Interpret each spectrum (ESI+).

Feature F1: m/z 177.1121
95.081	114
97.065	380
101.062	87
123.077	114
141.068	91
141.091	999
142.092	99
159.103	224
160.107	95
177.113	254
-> Likely formula C8H16O4 ([M+H]+, ion C8H17O4+). Retention time: 62 s.
Peak formulas, by exact mass: 97.065: C6H9O+ loss of C2H8O3 | 141.091: C8H13O2+ loss of 2 H2O | 159.103: C8H15O3+ loss of H2O | 177.113: C8H17O4+ (precursor)
Chance of each structure for C8H16O4 [M+H]+: CC(O)C1(O)CCC(O)OC1C (in silico) (0.08) | 2,3-Dihydropyrenophorolic acid, CC(O)CCC(O)CCC(=O)O (0.04) | something else (0.88)

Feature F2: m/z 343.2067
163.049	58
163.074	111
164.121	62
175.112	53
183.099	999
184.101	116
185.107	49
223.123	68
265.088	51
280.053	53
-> The ion is C16H32NaO6+. Retention time: 80 s.
Peak formulas, by exact mass: 175.112: C12H15O+ | 183.099: C8H16NaO3+

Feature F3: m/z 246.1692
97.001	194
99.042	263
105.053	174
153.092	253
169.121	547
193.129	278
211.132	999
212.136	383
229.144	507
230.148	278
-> The ion is C12H24NO4+. Retention time: 142 s.
Peak formulas, by exact mass: 153.092: C9H13O2+ loss of C3H11NO2 | 169.121: C10H17O2+ loss of C2H7NO2 | 211.132: C12H19O3+ loss of H2O + NH3 | 229.144: C12H21O4+ loss of NH3

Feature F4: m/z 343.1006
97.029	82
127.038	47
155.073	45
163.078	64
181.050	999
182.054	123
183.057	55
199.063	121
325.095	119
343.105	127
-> The ion is C15H19O9+. Retention time: 172 s.
Peak formulas, by exact mass: 97.029: C5H5O2+ | 127.038: C6H7O3+ | 181.050: C9H9O4+ | 199.063: C9H11O5+ | 325.095: C15H17O8+ loss of H2O | 343.105: C15H19O9+ (precursor)

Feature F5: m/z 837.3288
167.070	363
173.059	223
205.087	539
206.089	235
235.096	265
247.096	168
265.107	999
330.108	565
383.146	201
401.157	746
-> The ion is C44H53O16+. Retention time: 186 s.
Peak formulas, by exact mass: 167.070: C9H11O3+ | 173.059: C11H9O2+ | 205.087: C12H13O3+ | 235.096: C13H15O4+ | 247.096: C14H15O4+ | 265.107: C14H17O5+

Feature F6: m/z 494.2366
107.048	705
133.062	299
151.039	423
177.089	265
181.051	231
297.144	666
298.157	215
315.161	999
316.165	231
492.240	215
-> The ion is C25H36NO9+. Retention time: 194 s.
Peak formulas, by exact mass: 107.048: C7H7O+ | 151.039: C8H7O3+ | 177.089: C11H13O2+ | 181.051: C9H9O4+ | 298.157: C22H20N+ | 315.161: C19H23O4+

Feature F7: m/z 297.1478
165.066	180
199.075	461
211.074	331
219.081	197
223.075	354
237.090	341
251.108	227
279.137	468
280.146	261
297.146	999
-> The ion is C19H21O3+. Possibly formed in the source. Retention time: 199 s.
Peak formulas, by exact mass: 199.075: C13H11O2+ loss of C6H10O | 211.074: C14H11O2+ loss of C5H10O | 219.081: C16H11O+ loss of C3H10O2 | 223.075: C15H11O2+ loss of C4H10O | 237.090: C16H13O2+ loss of C3H8O | 251.108: C17H15O2+ loss of C2H6O | 279.137: C19H19O2+ loss of H2O | 297.146: C19H21O3+ (precursor)

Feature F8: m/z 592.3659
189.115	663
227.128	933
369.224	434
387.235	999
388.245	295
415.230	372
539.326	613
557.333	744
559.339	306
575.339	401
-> The ion is C29H54NO11+. Retention time: 308 s.
Peak formulas, by exact mass: 227.128: C12H19O4+ | 369.224: C20H33O6+ | 387.235: C20H35O7+ | 415.230: C21H35O8+ | 539.326: C29H47O9+ loss of 2 H2O + NH3 | 557.333: C29H49O10+ loss of H2O + NH3 | 575.339: C29H51O11+ loss of NH3

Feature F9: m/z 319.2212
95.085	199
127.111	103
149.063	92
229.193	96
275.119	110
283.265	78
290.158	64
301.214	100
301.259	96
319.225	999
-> The ion is C18H32NaO3+. This ion alone may not settle the call. Retention time: 384 s.
Peak formulas, by exact mass: 127.111: C8H15O+ | 301.214: C18H30NaO2+ loss of H2O | 319.225: C18H32NaO3+ (precursor)

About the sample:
Acquired on: maXis
Study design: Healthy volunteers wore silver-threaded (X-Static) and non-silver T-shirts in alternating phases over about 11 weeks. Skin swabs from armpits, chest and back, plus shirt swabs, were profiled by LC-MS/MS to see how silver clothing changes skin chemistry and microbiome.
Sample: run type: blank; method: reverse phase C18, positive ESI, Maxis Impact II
Data set: Lululemon clothes study
MassIVE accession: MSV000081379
